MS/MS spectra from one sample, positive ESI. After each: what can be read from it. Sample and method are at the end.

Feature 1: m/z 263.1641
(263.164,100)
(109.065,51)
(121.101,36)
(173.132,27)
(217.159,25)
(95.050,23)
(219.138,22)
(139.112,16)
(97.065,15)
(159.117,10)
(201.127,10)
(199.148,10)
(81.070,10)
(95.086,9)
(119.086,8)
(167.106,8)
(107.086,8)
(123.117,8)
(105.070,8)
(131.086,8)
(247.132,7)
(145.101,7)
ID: Ion formula C16H23O3+; adduct and structure open. (p = 1.00). Retention time: 4.9 min.
Fragment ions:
- 81.070 = C6H9+
- 95.050 = C6H7O+
- 95.086 = C7H11+
- 97.065 = C6H9O+
- 105.070 = C8H9+
- 107.086 = C8H11+
- 109.065 = C7H9O+
- 119.086 = C9H11+
- 123.117 = C9H15+
- 131.086 = C10H11+
- 139.112 = C9H15O+
- 145.101 = C11H13+
- 159.117 = C12H15+
- 167.106 = C10H15O2+ loss of C6H8O
- 173.132 = C13H17+ loss of C3H6O3
- 199.148 = C15H19+ loss of CH2O2 + H2O
- 201.127 = C14H17O+ loss of C2H6O2
- 217.159 = C15H21O+ loss of CH2O2
- 219.138 = C14H19O2+ loss of C2H4O
- 247.132 = C15H19O3+ loss of CH4
- 263.164 = C16H23O3+ precursor

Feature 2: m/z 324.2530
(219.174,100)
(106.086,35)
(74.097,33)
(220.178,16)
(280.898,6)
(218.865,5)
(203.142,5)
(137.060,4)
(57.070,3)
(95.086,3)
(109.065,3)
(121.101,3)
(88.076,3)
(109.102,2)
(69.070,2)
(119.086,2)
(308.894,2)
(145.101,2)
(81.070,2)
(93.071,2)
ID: Likely formula C19H33NO3 ([M+H]+, ion C19H34NO3+). Class: Benzene and substituted derivatives. (p = 0.91). Retention time: 5.0 min.
Fragment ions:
- 74.097 = C4H12N+
- 106.086 = C4H12NO2+
- 219.174 = C15H23O+
Ranked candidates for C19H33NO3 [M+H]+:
- 4-[[bis(2-hydroxyethyl)amino]methyl]-2,6-ditert-butylphenol, CC(C)(C)c1cc(CN(CCO)CCO)cc(C(C)(C)C)c1O (0.47)
- something else (0.53)

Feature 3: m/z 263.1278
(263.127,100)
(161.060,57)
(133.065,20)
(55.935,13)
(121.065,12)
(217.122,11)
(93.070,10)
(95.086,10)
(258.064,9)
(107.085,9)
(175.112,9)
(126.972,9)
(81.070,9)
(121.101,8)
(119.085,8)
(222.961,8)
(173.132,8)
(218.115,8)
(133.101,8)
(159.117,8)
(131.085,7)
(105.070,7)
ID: Ion formula C15H19O4+; adduct and structure open. (p = 0.99). Retention time: 5.1 min.
Fragment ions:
- 81.070 = C6H9+
- 93.070 = C7H9+
- 95.086 = C7H11+
- 105.070 = C8H9+
- 107.085 = C8H11+
- 119.085 = C9H11+
- 121.065 = C8H9O+
- 131.085 = C10H11+
- 133.065 = C9H9O+
- 159.117 = C12H15+
- 161.060 = C10H9O2+
- 173.132 = C13H17+ loss of C2H2O4
- 175.112 = C12H15O+ loss of C3H4O3
- 217.122 = C14H17O2+ loss of CH2O2
- 263.127 = C15H19O4+ precursor

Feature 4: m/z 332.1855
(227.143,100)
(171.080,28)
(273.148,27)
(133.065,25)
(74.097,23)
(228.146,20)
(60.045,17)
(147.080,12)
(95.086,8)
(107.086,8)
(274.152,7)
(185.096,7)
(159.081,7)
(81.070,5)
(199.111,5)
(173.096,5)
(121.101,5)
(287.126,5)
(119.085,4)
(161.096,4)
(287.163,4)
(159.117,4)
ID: Ion formula C19H26NO4+; adduct and structure open. (p = 0.99). Retention time: 5.2 min.
Fragment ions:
- 81.070 = C6H9+
- 95.086 = C7H11+
- 107.086 = C8H11+
- 119.085 = C9H11+
- 133.065 = C9H9O+
- 147.080 = C10H11O+
- 159.081 = C11H11O+
- 159.117 = C12H15+
- 161.096 = C11H13O+
- 171.080 = C12H11O+
- 173.096 = C12H13O+
- 185.096 = C13H13O+
- 227.143 = C16H19O+
- 273.148 = C17H21O3+ loss of C2H5NO

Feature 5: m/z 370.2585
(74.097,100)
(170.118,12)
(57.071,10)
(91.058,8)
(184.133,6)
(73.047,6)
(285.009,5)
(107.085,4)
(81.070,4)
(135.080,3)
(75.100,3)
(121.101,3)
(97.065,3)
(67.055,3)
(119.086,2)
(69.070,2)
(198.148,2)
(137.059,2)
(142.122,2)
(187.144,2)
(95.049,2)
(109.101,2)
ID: Ion formula C20H36NO5+; adduct and structure open. (p = 0.96). Retention time: 5.2 min.
Fragment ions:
- 57.071 = C4H9+
- 170.118 = C9H16NO2+
- 184.133 = C10H18NO2+

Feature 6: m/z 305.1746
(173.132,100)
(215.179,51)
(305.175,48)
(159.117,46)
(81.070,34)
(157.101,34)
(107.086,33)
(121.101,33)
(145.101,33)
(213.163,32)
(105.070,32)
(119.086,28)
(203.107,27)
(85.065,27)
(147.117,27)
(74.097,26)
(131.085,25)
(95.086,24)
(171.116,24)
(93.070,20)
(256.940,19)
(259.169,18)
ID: Ion formula C18H25O4+; adduct and structure open. (p = 1.00). Retention time: 5.2 min.
Fragment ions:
- 81.070 = C6H9+
- 85.065 = C5H9O+
- 93.070 = C7H9+
- 95.086 = C7H11+
- 105.070 = C8H9+
- 107.086 = C8H11+
- 119.086 = C9H11+
- 131.085 = C10H11+
- 145.101 = C11H13+
- 147.117 = C11H15+
- 157.101 = C12H13+
- 159.117 = C12H15+
- 171.116 = C13H15+
- 173.132 = C13H17+
- 203.107 = C13H15O2+
- 215.179 = C16H23+ loss of C2H2O4
- 259.169 = C17H23O2+ loss of CH2O2
- 305.175 = C18H25O4+ precursor

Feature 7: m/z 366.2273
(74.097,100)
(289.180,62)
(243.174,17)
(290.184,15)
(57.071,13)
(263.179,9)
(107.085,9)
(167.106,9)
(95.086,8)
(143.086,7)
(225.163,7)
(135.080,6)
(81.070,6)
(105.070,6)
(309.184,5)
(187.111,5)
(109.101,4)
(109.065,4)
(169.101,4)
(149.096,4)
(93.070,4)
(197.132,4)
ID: Ion formula C20H32NO5+; adduct and structure open. (p = 0.99). Retention time: 5.3 min.
Fragment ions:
- 57.071 = C4H9+
- 81.070 = C6H9+
- 95.086 = C7H11+
- 105.070 = C8H9+
- 107.085 = C8H11+
- 109.065 = C7H9O+
- 109.101 = C8H13+
- 135.080 = C9H11O+
- 143.086 = C11H11+
- 167.106 = C10H15O2+
- 169.101 = C13H13+
- 187.111 = C13H15O+
- 289.180 = C18H25O3+ loss of C2H7NO2

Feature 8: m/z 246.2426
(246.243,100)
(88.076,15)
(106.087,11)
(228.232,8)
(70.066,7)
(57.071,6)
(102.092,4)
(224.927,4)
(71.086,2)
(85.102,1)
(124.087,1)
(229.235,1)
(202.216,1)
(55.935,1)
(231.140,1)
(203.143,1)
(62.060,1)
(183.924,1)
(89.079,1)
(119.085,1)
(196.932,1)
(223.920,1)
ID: Ion formula C14H32NO2+; adduct and structure open. (p = 1.00). Retention time: 5.4 min.
Fragment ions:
- 57.071 = C4H9+
- 71.086 = C5H11+
- 85.102 = C6H13+
- 228.232 = C14H30NO+ loss of H2O
- 246.243 = C14H32NO2+ precursor

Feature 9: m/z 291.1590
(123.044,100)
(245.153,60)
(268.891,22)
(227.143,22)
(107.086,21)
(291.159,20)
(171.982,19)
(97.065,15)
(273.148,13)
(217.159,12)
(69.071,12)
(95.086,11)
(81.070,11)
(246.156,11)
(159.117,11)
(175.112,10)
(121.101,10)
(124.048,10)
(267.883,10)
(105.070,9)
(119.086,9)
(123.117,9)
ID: Likely formula C17H22O4 ([M+H]+, ion C17H23O4+). (p = 0.94). Retention time: 5.4 min.
Fragment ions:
- 69.071 = C5H9+
- 81.070 = C6H9+
- 95.086 = C7H11+
- 97.065 = C6H9O+
- 105.070 = C8H9+
- 107.086 = C8H11+
- 119.086 = C9H11+
- 123.044 = C7H7O2+
- 123.117 = C9H15+
- 159.117 = C12H15+
- 175.112 = C12H15O+
- 217.159 = C15H21O+ loss of C2H2O3
- 227.143 = C16H19O+ loss of CH2O2 + H2O
- 245.153 = C16H21O2+ loss of CH2O2
- 291.159 = C17H23O4+ precursor
Ranked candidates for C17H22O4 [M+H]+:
- CC1(C(=O)O)CCCC2(C)C3CCC(=O)C=C3C(=O)CC12 (0.11)
- something else (0.89)

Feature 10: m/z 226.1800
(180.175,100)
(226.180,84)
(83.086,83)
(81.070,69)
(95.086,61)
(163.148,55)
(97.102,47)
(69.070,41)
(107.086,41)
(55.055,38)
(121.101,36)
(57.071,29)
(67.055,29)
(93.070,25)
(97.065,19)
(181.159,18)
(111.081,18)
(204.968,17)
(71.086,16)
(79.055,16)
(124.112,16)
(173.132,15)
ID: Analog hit: FA 13:1;O2 | [M+H-H2O]+ | delta -0.9840 | +HN -O. That gives C13H24NO2+. Most simply O replaced by NH (such as acid to amide), position undetermined. The formula is firmer than the structure. Retention time: 5.5 min.
Fragment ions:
- 55.055 = C4H7+
- 57.071 = C4H9+
- 67.055 = C5H7+
- 69.070 = C5H9+
- 71.086 = C5H11+
- 79.055 = C6H7+
- 81.070 = C6H9+
- 83.086 = C6H11+
- 93.070 = C7H9+
- 95.086 = C7H11+
- 97.065 = C6H9O+
- 97.102 = C7H13+
- 107.086 = C8H11+
- 111.081 = C7H11O+
- 124.112 = C8H14N+
- 163.148 = C12H19+ loss of CH5NO2
- 180.175 = C12H22N+ loss of CH2O2
- 181.159 = C12H21O+ loss of CH3NO
- 226.180 = C13H24NO2+ precursor

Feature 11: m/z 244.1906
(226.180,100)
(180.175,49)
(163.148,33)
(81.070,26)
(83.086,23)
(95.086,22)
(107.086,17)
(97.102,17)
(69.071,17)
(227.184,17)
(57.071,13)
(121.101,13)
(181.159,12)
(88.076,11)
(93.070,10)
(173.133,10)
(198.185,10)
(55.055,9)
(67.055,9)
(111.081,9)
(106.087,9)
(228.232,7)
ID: Likely formula C13H25NO3 ([M+H]+, ion C13H26NO3+). (p = 0.96). Retention time: 5.5 min.
Fragment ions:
- 55.055 = C4H7+
- 57.071 = C4H9+
- 67.055 = C5H7+
- 69.071 = C5H9+
- 81.070 = C6H9+
- 83.086 = C6H11+
- 88.076 = C4H10NO+
- 93.070 = C7H9+
- 95.086 = C7H11+
- 97.102 = C7H13+
- 106.087 = C4H12NO2+
- 107.086 = C8H11+
- 111.081 = C7H11O+
- 163.148 = C12H19+ loss of CH7NO3
- 173.133 = C13H17+ loss of H9NO3
- 180.175 = C12H22N+ loss of CH2O2 + H2O
- 181.159 = C12H21O+ loss of CH5NO2
- 198.185 = C12H24NO+ loss of CH2O2
- 226.180 = C13H24NO2+ loss of H2O
Ranked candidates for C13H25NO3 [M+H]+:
- 13-amino-13-oxotridecanoic acid, NC(=O)CCCCCCCCCCCC(=O)O (in silico) (0.21)
- something else (0.79)

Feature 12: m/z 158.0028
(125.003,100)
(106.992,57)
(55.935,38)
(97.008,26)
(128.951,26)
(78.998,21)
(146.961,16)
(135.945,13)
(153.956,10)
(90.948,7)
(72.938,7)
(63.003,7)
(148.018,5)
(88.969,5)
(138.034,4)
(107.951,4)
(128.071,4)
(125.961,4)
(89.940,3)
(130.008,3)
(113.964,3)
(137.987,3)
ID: Not annotated. Retention time: 5.9 min.

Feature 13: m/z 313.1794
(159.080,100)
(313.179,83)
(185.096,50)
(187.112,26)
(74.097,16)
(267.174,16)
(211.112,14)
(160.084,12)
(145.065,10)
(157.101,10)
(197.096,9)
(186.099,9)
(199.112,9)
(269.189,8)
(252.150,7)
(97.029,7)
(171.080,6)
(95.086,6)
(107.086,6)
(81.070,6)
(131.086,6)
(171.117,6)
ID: Ion formula C20H25O3+; adduct and structure open. (p = 1.00). Retention time: 6.0 min.
Fragment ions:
- 81.070 = C6H9+
- 95.086 = C7H11+
- 97.029 = C5H5O2+
- 107.086 = C8H11+
- 131.086 = C10H11+
- 145.065 = C10H9O+
- 157.101 = C12H13+
- 159.080 = C11H11O+
- 171.080 = C12H11O+
- 171.117 = C13H15+
- 185.096 = C13H13O+
- 187.112 = C13H15O+
- 197.096 = C14H13O+
- 199.112 = C14H15O+
- 211.112 = C15H15O+
- 267.174 = C19H23O+ loss of CH2O2
- 313.179 = C20H25O3+ precursor

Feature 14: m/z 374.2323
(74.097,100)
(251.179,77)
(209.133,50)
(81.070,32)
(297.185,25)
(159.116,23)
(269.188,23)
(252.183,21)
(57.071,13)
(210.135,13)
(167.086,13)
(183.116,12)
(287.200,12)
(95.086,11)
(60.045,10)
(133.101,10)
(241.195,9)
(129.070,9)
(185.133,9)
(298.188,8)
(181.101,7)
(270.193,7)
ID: Ion formula C22H32NO4+; adduct and structure open. (p = 0.97). Retention time: 6.0 min.
Fragment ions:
- 57.071 = C4H9+
- 81.070 = C6H9+
- 95.086 = C7H11+
- 129.070 = C10H9+
- 159.116 = C12H15+
- 167.086 = C13H11+
- 181.101 = C14H13+
- 183.116 = C14H15+
- 185.133 = C14H17+
- 209.133 = C16H17+
- 241.195 = C18H25+
- 251.179 = C19H23+
- 297.185 = C20H25O2+ loss of C2H7NO2

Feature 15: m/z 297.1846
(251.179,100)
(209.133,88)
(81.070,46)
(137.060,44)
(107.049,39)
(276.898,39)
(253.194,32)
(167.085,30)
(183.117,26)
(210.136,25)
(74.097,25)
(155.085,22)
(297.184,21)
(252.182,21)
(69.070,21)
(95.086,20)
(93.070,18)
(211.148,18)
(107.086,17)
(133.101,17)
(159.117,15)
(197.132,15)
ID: Ion formula C20H25O2+; adduct and structure open. (p = 0.99). Retention time: 6.0 min.
Fragment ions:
- 69.070 = C5H9+
- 81.070 = C6H9+
- 93.070 = C7H9+
- 95.086 = C7H11+
- 107.049 = C7H7O+
- 107.086 = C8H11+
- 137.060 = C8H9O2+
- 155.085 = C12H11+
- 159.117 = C12H15+
- 167.085 = C13H11+
- 183.117 = C14H15+
- 209.133 = C16H17+ loss of C4H8O2
- 211.148 = C16H19+ loss of C4H6O2
- 251.179 = C19H23+ loss of CH2O2
- 297.184 = C20H25O2+ precursor

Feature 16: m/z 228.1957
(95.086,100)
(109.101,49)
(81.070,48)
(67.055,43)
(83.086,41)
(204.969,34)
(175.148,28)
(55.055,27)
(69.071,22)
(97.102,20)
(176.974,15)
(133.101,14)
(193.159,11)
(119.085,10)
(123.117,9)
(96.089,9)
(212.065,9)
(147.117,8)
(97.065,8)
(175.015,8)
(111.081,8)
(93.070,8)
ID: Ion formula C13H26NO2+; adduct and structure open. (p = 1.00). Retention time: 6.0 min.
Fragment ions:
- 55.055 = C4H7+
- 67.055 = C5H7+
- 69.071 = C5H9+
- 81.070 = C6H9+
- 83.086 = C6H11+
- 93.070 = C7H9+
- 95.086 = C7H11+
- 97.065 = C6H9O+
- 97.102 = C7H13+
- 109.101 = C8H13+
- 111.081 = C7H11O+
- 119.085 = C9H11+
- 123.117 = C9H15+
- 147.117 = C11H15+ loss of C2H11NO2
- 175.148 = C13H19+ loss of 2 H2O + NH3
- 193.159 = C13H21O+ loss of H2O + NH3

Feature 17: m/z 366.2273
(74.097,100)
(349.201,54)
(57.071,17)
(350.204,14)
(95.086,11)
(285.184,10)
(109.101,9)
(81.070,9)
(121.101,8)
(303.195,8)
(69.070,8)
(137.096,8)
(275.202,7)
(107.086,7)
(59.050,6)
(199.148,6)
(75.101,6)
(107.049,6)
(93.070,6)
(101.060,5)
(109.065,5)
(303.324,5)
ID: Ion formula C20H32NO5+; adduct and structure open. (p = 0.98). Retention time: 6.1 min.
Fragment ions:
- 57.071 = C4H9+
- 59.050 = C3H7O+
- 69.070 = C5H9+
- 81.070 = C6H9+
- 93.070 = C7H9+
- 95.086 = C7H11+
- 101.060 = C5H9O2+
- 107.049 = C7H7O+
- 107.086 = C8H11+
- 109.065 = C7H9O+
- 109.101 = C8H13+
- 137.096 = C9H13O+
- 199.148 = C15H19+
- 275.202 = C18H27O2+ loss of C2H5NO3
- 303.195 = C19H27O3+ loss of CH5NO2
- 349.201 = C20H29O5+ loss of NH3

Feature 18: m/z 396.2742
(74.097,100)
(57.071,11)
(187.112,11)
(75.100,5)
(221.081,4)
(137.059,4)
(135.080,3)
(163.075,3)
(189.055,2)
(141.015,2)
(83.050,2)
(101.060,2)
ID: Ion formula C22H38NO5+; adduct and structure open. (p = 0.99). Retention time: 6.1 min.
Fragment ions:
- 57.071 = C4H9+
- 137.059 = C8H9O2+
- 187.112 = C13H15O+

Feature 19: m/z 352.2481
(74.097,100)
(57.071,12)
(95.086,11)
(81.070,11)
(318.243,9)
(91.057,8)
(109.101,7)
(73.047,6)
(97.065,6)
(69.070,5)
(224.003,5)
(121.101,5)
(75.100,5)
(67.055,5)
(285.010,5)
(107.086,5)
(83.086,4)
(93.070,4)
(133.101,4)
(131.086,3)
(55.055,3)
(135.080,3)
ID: Ion formula C20H34NO4+; adduct and structure open. (p = 1.00). Retention time: 6.2 min.
Fragment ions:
- 57.071 = C4H9+
- 67.055 = C5H7+
- 69.070 = C5H9+
- 74.097 = C4H12N+
- 81.070 = C6H9+
- 83.086 = C6H11+
- 95.086 = C7H11+
- 97.065 = C6H9O+
- 107.086 = C8H11+
- 109.101 = C8H13+

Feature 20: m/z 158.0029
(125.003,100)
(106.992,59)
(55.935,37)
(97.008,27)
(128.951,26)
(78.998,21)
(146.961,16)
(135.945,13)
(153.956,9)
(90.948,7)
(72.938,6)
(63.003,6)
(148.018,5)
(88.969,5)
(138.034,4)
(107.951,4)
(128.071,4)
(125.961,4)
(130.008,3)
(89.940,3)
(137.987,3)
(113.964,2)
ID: Unknown. Retention time: 6.2 min.

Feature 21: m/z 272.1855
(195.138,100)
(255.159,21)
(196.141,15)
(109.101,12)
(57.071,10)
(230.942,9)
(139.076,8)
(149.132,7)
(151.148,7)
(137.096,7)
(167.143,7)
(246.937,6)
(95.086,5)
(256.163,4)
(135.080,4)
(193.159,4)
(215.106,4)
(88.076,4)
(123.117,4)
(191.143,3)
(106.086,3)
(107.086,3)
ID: Likely formula C14H22O4 ([M+NH4]+, ion C14H26NO4+). (p = 0.95). Retention time: 6.2 min.
Fragment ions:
- 57.071 = C4H9+
- 95.086 = C7H11+
- 109.101 = C8H13+
- 135.080 = C9H11O+
- 137.096 = C9H13O+
- 139.076 = C8H11O2+
- 149.132 = C11H17+
- 151.148 = C11H19+
- 167.143 = C11H19O+
- 193.159 = C13H21O+ loss of CH5NO3
- 195.138 = C12H19O2+ loss of C2H7NO2
Ranked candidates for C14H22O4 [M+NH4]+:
- CCC1(C(C)C)OC(=O)C(=C(C)OC(C)=O)C1C (0.16)
- CC(C)(C)CC(C)(C)C1=CC(=O)OC1CC(=O)O (0.06)
- CCC1(CC)OC(=O)C(=C(C)OC(C)=O)C1(C)C (0.05)
- something else (0.73)

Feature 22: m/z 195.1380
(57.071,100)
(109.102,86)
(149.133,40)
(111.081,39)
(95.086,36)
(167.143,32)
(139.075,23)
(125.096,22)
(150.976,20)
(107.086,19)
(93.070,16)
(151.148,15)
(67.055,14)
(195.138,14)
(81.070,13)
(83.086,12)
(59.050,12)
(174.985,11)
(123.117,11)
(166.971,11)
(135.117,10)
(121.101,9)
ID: Ion formula C12H19O2+; adduct and structure open. (p = 1.00). Retention time: 6.2 min.
Fragment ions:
- 57.071 = C4H9+
- 59.050 = C3H7O+
- 67.055 = C5H7+
- 81.070 = C6H9+
- 83.086 = C6H11+
- 93.070 = C7H9+
- 95.086 = C7H11+
- 107.086 = C8H11+ loss of C4H8O2
- 109.102 = C8H13+ loss of C4H6O2
- 111.081 = C7H11O+ loss of C5H8O
- 123.117 = C9H15+ loss of C3H4O2
- 125.096 = C8H13O+ loss of C4H6O
- 135.117 = C10H15+ loss of C2H4O2
- 139.075 = C8H11O2+ loss of C4H8
- 149.133 = C11H17+ loss of CH2O2
- 151.148 = C11H19+ loss of CO2
- 167.143 = C11H19O+ loss of CO
- 195.138 = C12H19O2+ precursor

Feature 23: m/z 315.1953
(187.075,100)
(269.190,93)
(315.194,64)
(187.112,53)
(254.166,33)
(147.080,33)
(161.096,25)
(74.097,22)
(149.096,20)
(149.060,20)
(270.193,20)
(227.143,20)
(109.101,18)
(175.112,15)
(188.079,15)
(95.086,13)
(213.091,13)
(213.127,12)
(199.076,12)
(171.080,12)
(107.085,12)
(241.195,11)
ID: Ion formula C20H27O3+; adduct and structure open. (p = 1.00). Retention time: 6.3 min.
Fragment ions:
- 95.086 = C7H11+
- 107.085 = C8H11+
- 109.101 = C8H13+
- 147.080 = C10H11O+
- 149.060 = C9H9O2+
- 149.096 = C10H13O+
- 161.096 = C11H13O+
- 171.080 = C12H11O+
- 175.112 = C12H15O+
- 187.075 = C12H11O2+
- 187.112 = C13H15O+
- 199.076 = C13H11O2+
- 213.091 = C14H13O2+
- 227.143 = C16H19O+ loss of C4H8O2
- 241.195 = C18H25+ loss of C2H2O3
- 254.166 = C18H22O+•
- 269.190 = C19H25O+ loss of CH2O2
- 315.194 = C20H27O3+ precursor

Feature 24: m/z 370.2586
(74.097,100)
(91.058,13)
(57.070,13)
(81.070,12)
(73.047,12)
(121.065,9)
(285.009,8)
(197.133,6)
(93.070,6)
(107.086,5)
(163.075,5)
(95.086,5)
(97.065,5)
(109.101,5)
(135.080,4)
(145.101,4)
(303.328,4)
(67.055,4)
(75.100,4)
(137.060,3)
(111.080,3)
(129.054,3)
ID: Ion formula C20H36NO5+; adduct and structure open. (p = 0.96). Retention time: 6.3 min.
Fragment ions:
- 57.070 = C4H9+
- 81.070 = C6H9+
- 93.070 = C7H9+
- 95.086 = C7H11+
- 97.065 = C6H9O+
- 107.086 = C8H11+
- 109.101 = C8H13+
- 121.065 = C8H9O+
- 135.080 = C9H11O+
- 145.101 = C11H13+
- 163.075 = C10H11O2+
- 197.133 = C15H17+

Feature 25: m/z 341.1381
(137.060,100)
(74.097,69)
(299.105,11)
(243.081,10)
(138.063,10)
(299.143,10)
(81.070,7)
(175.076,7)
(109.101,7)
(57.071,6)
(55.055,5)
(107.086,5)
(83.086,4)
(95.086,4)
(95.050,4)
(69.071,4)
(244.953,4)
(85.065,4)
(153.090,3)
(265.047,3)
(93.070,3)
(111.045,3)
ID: Ion formula C20H21O5+; adduct and structure open. (p = 0.96). Retention time: 6.3 min.
Fragment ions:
- 55.055 = C4H7+
- 57.071 = C4H9+
- 81.070 = C6H9+
- 83.086 = C6H11+
- 95.050 = C6H7O+
- 95.086 = C7H11+
- 107.086 = C8H11+
- 109.101 = C8H13+
- 137.060 = C8H9O2+
- 175.076 = C11H11O2+
- 243.081 = C18H11O+ loss of C2H10O4

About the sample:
Source given for the study: environmental samples
Instrument: Q Exactive HF
Preparation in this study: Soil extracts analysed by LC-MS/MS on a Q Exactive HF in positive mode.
Method: positive mode LC-MS/MS, Q Exactive HF
Material: forest soil
Setting: forest
Title: Tuebingen Forest Soil Meta-Metabolome
Keywords: Soil, Meta-Metabolome
